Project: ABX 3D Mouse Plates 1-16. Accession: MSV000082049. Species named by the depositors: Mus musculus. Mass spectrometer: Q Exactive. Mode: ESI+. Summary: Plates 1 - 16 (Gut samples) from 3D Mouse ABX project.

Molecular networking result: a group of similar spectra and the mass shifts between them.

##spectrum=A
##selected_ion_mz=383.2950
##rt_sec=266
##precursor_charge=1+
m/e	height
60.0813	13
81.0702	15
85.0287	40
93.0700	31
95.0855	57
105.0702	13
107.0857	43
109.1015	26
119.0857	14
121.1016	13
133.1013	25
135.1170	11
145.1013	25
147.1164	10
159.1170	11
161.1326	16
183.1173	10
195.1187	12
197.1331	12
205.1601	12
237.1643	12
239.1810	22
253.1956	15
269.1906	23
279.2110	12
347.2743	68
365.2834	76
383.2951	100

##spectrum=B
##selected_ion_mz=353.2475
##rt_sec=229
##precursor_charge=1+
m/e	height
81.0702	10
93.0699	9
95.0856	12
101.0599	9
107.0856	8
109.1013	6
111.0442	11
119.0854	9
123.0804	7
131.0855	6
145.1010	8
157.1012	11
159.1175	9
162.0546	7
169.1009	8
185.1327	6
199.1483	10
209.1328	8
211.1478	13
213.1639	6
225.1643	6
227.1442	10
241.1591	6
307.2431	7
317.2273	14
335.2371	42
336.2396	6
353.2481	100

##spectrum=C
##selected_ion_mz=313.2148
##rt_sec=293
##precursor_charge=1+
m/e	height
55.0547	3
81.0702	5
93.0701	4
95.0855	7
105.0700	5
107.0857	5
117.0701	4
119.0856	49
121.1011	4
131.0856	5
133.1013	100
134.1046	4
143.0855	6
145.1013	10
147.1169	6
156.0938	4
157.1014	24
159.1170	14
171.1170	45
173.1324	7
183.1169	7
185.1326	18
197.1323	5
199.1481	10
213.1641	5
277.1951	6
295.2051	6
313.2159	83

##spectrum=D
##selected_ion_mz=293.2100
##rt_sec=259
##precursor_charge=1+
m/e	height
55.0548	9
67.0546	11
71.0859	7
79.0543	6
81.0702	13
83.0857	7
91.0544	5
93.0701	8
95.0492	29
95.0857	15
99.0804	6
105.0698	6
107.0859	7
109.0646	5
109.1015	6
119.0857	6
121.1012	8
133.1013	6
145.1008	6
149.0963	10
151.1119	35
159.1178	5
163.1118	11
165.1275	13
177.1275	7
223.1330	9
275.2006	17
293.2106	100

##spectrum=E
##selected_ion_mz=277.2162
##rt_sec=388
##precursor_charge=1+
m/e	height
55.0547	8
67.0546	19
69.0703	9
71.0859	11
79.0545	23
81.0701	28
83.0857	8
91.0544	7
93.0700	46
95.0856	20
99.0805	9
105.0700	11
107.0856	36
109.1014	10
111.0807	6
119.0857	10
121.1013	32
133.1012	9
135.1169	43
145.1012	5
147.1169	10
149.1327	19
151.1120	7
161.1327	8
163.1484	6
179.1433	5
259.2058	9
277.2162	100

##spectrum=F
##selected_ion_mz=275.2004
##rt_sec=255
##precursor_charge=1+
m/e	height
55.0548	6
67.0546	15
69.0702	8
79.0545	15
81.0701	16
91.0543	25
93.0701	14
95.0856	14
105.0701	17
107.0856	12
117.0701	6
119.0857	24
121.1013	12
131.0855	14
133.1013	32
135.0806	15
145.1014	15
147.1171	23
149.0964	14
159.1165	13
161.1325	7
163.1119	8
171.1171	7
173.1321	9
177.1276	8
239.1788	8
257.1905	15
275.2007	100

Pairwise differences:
E = F +H2 (2.0157)
D = E +O (15.9938)
B = F +C6H6 (78.0470)
C = F +C3H2 (38.0143)
A = F +C8H12 (108.0946)

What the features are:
E: [M+H]+ of FA 18:4, C18H28O2; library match, given at the level the spectrum supports.
F: The ion is C18H27O2+. Likely class: Fatty Acyls.
D: The ion is C18H29O3+.
B: Main product ions: 335.2371 C24H31O+, 317.2273 C24H29+, 211.1478 C16H19+, 157.1012 C12H13+, 111.0442 C6H7O2+, 95.0856 C7H11+. The ion is C24H33O2+.
C: Assigned ions: 171.1170 C13H15+, 133.1013 C10H13+, 119.0856 C9H11+. Tentative composition C21H29O2+.
A: The ion is C26H39O2+.
